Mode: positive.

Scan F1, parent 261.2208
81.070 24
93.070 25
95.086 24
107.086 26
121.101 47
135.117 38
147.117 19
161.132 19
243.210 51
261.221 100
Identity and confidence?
Composition C18H29O+; not identified further. Estimated probability 1.00. It comes off at 4.5 min.
Peak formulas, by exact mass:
- m/z 261.221 C18H29O+ (precursor)
- m/z 243.210 C18H27+ (H2O lost)
- m/z 161.132 C12H17+
- m/z 147.117 C11H15+
- m/z 135.117 C10H15+
- m/z 107.086 C8H11+
- m/z 95.086 C7H11+
- m/z 93.070 C7H9+
- m/z 81.070 C6H9+

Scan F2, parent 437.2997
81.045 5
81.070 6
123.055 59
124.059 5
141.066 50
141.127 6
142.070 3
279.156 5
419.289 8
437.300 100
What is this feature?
Likely formula C24H40N2O5 ([M+H]+, ion C24H41N2O5+). Estimated probability 0.76. It comes off at 4.5 min.
Peak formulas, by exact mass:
- m/z 437.300 C24H41N2O5+ (precursor)
- m/z 141.127 C9H17O+
- m/z 141.066 C6H9N2O2+
- m/z 123.055 C6H7N2O+
- m/z 81.070 C6H9+
- m/z 81.045 C4H5N2+

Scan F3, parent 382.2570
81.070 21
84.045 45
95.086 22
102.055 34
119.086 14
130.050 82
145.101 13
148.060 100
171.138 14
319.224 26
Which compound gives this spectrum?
Likely formula C21H35NO5 ([M+H]+, ion C21H36NO5+). Likely class: Carboxylic acids and derivatives. Estimated probability 0.92. It comes off at 4.5 min.
Peak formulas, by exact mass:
- m/z 171.138 C10H19O2+
- m/z 148.060 C5H10NO4+
- m/z 145.101 C11H13+
- m/z 130.050 C5H8NO3+
- m/z 119.086 C9H11+
- m/z 102.055 C4H8NO2+
- m/z 95.086 C7H11+
- m/z 84.045 C4H6NO+
- m/z 81.070 C6H9+

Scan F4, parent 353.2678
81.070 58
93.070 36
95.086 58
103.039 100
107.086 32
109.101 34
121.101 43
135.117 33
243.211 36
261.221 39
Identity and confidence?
Composition C21H37O4+; not identified further. Estimated probability 1.00. It comes off at 4.5 min.
Peak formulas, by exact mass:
- m/z 261.221 C18H29O+ (C3H8O3 lost)
- m/z 243.211 C18H27+
- m/z 135.117 C10H15+
- m/z 109.101 C8H13+
- m/z 107.086 C8H11+
- m/z 103.039 C4H7O3+
- m/z 95.086 C7H11+
- m/z 93.070 C7H9+
- m/z 81.070 C6H9+

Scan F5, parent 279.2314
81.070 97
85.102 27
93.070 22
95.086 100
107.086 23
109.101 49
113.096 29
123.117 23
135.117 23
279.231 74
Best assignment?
Composition C18H31O2+; not identified further. Likely class: Fatty Acyls. Estimated probability 1.00. It comes off at 4.6 min.
Peak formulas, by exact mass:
- m/z 279.231 C18H31O2+ (precursor)
- m/z 135.117 C10H15+
- m/z 123.117 C9H15+
- m/z 113.096 C7H13O+
- m/z 109.101 C8H13+
- m/z 107.086 C8H11+
- m/z 95.086 C7H11+
- m/z 93.070 C7H9+
- m/z 85.102 C6H13+
- m/z 81.070 C6H9+

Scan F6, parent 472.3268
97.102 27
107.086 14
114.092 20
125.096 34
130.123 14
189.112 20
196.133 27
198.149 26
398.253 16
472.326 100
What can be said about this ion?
Tentative composition C25H46NO7+. Estimated probability 0.90. It comes off at 4.6 min.
Peak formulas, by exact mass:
- m/z 472.326 C25H46NO7+ (precursor)
- m/z 398.253 C21H36NO6+ (C4H10O lost)
- m/z 198.149 C11H20NO2+
- m/z 196.133 C11H18NO2+
- m/z 189.112 C9H17O4+
- m/z 130.123 C7H16NO+
- m/z 125.096 C8H13O+
- m/z 114.092 C6H12NO+
- m/z 107.086 C8H11+
- m/z 97.102 C7H13+

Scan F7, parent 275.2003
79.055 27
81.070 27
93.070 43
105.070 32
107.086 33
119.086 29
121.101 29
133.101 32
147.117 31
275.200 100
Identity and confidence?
Composition C18H27O2+; not identified further. Likely class: Fatty Acyls. Estimated probability 1.00. It comes off at 4.6 min.
Peak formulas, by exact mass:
- m/z 275.200 C18H27O2+ (precursor)
- m/z 147.117 C11H15+
- m/z 133.101 C10H13+
- m/z 119.086 C9H11+
- m/z 107.086 C8H11+
- m/z 105.070 C8H9+
- m/z 93.070 C7H9+
- m/z 81.070 C6H9+
- m/z 79.055 C6H7+

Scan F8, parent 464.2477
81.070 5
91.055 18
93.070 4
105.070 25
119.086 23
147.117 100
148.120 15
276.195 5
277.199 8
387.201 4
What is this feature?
Likely formula C21H34O10 ([M+NH4]+, ion C21H38NO10+). Likely class: Carboxylic acids and derivatives. Estimated probability 0.93. It comes off at 4.6 min.
Peak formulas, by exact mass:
- m/z 147.117 C11H15+
- m/z 119.086 C9H11+
- m/z 105.070 C8H9+
- m/z 91.055 C7H7+
- m/z 81.070 C6H9+

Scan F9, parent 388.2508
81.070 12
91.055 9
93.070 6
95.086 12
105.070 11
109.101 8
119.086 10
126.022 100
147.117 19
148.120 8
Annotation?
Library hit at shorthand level: FA 18:2 amide of taurine | C20H37NO4S | [M+H]+. Double-bond position and branching are not determined. It comes off at 4.6 min.
Peak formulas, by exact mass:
- m/z 147.117 C11H15+
- m/z 126.022 C2H8NO3S+
- m/z 119.086 C9H11+
- m/z 109.101 C8H13+
- m/z 105.070 C8H9+
- m/z 95.086 C7H11+
- m/z 93.070 C7H9+
- m/z 91.055 C7H7+
- m/z 81.070 C6H9+

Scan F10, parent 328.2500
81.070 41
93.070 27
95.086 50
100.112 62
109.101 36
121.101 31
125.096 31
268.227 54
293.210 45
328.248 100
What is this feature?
Composition C18H34NO4+; not identified further. Estimated probability 1.00. It comes off at 4.6 min.
Peak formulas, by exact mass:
- m/z 328.248 C18H34NO4+ (precursor)
- m/z 268.227 C16H30NO2+ (C2H4O2 lost)
- m/z 125.096 C8H13O+
- m/z 109.101 C8H13+
- m/z 100.112 C6H14N+
- m/z 95.086 C7H11+
- m/z 93.070 C7H9+
- m/z 81.070 C6H9+

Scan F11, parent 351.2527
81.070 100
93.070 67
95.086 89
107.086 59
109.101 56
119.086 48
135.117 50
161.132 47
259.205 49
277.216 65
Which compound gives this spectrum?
Level 3: related to FA 18:3;O, with +C3H4O (+56.0262 Da). Likely C21H34O4, observed as [M+H]+. The formula is firmer than the structure. It comes off at 4.6 min.
Peak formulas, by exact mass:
- m/z 277.216 C18H29O2+ (C3H6O2 lost)
- m/z 161.132 C12H17+
- m/z 135.117 C10H15+
- m/z 119.086 C9H11+
- m/z 109.101 C8H13+
- m/z 107.086 C8H11+
- m/z 95.086 C7H11+
- m/z 93.070 C7H9+
- m/z 81.070 C6H9+

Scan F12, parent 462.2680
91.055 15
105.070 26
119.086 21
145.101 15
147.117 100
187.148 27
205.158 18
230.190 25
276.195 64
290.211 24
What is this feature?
Composition C22H40NO9+; not identified further. Likely class: Carboxylic acids and derivatives. Estimated probability 1.00. It comes off at 4.6 min.
Peak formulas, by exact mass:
- m/z 230.190 C16H24N+
- m/z 205.158 C14H21O+
- m/z 187.148 C14H19+
- m/z 147.117 C11H15+
- m/z 145.101 C11H13+
- m/z 119.086 C9H11+
- m/z 105.070 C8H9+
- m/z 91.055 C7H7+

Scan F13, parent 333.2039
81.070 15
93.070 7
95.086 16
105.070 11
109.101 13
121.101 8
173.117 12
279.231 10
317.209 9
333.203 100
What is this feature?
Composition C18H30NaO4+; not identified further. Another ion of the same compound would help confirm this. Estimated probability 0.97. It comes off at 4.6 min.
Peak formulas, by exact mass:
- m/z 333.203 C18H30NaO4+ (precursor)
- m/z 173.117 C9H17O3+
- m/z 109.101 C8H13+
- m/z 105.070 C8H9+
- m/z 95.086 C7H11+
- m/z 93.070 C7H9+
- m/z 81.070 C6H9+

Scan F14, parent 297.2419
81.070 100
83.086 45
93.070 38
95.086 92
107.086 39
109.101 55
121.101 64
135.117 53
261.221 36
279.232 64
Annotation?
Composition C18H33O3+; not identified further. Estimated probability 1.00. It comes off at 4.6 min.
Peak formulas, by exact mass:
- m/z 279.232 C18H31O2+ (H2O lost)
- m/z 261.221 C18H29O+ (2 H2O lost)
- m/z 135.117 C10H15+
- m/z 109.101 C8H13+
- m/z 107.086 C8H11+
- m/z 95.086 C7H11+
- m/z 93.070 C7H9+
- m/z 83.086 C6H11+
- m/z 81.070 C6H9+

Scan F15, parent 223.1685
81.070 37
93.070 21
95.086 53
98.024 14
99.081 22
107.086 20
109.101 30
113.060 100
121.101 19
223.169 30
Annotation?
Composition C14H23O2+; not identified further. Estimated probability 1.00. It comes off at 4.7 min.
Peak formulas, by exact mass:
- m/z 223.169 C14H23O2+ (precursor)
- m/z 113.060 C6H9O2+
- m/z 109.101 C8H13+
- m/z 107.086 C8H11+
- m/z 99.081 C6H11O+
- m/z 95.086 C7H11+
- m/z 93.070 C7H9+
- m/z 81.070 C6H9+

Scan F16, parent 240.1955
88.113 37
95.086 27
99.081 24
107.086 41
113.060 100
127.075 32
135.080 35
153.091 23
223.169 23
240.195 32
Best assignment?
Composition C14H26NO2+; not identified further. Estimated probability 0.98. It comes off at 4.7 min.
Peak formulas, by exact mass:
- m/z 240.195 C14H26NO2+ (precursor)
- m/z 223.169 C14H23O2+ (NH3 lost)
- m/z 153.091 C9H13O2+ (C5H13N lost)
- m/z 127.075 C7H11O2+
- m/z 113.060 C6H9O2+
- m/z 107.086 C8H11+
- m/z 99.081 C6H11O+
- m/z 95.086 C7H11+
- m/z 88.113 C5H14N+

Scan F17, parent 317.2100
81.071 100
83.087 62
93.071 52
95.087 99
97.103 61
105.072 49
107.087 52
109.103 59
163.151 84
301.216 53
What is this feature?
Not annotated. It comes off at 4.7 min.

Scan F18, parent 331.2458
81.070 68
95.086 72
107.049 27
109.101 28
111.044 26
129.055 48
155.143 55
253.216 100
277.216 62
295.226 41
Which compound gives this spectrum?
Likely formula C18H34O5 ([M+H]+, ion C18H35O5+). Estimated probability 0.96. It comes off at 4.7 min.
Peak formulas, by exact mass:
- m/z 295.226 C18H31O3+ (2 H2O lost)
- m/z 277.216 C18H29O2+ (3 H2O lost)
- m/z 253.216 C16H29O2+ (C2H6O3 lost)
- m/z 155.143 C10H19O+
- m/z 129.055 C6H9O3+
- m/z 111.044 C6H7O2+
- m/z 109.101 C8H13+
- m/z 107.049 C7H7O+
- m/z 95.086 C7H11+
- m/z 81.070 C6H9+

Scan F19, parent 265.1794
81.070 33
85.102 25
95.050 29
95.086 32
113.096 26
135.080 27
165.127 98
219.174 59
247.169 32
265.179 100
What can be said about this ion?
Composition C16H25O3+; not identified further. Estimated probability 0.99. It comes off at 4.7 min.
Peak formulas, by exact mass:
- m/z 265.179 C16H25O3+ (precursor)
- m/z 247.169 C16H23O2+ (H2O lost)
- m/z 219.174 C15H23O+ (CH2O2 lost)
- m/z 165.127 C11H17O+
- m/z 135.080 C9H11O+
- m/z 113.096 C7H13O+
- m/z 95.086 C7H11+
- m/z 95.050 C6H7O+
- m/z 85.102 C6H13+
- m/z 81.070 C6H9+

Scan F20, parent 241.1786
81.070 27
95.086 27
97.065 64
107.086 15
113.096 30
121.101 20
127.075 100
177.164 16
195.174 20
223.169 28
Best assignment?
Composition C14H25O3+; not identified further. Estimated probability 0.99. It comes off at 4.7 min.
Peak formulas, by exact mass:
- m/z 223.169 C14H23O2+ (H2O lost)
- m/z 195.174 C13H23O+ (CH2O2 lost)
- m/z 177.164 C13H21+ (CH2O2 + H2O lost)
- m/z 127.075 C7H11O2+
- m/z 113.096 C7H13O+
- m/z 107.086 C8H11+
- m/z 97.065 C6H9O+
- m/z 95.086 C7H11+
- m/z 81.070 C6H9+

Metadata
Organism or sample type: Homo sapiens
Mass spectrometer: Q Exactive
Preparation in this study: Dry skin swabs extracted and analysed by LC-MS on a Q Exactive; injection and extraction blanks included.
Clinical group: post rupture
Time: 18 days since placement
Material: skin swab, left hip (dry swab)
Title: Swabs from Forensics Body Decomposition Project
Tags: Corpse, Swab, Decomposition
Repository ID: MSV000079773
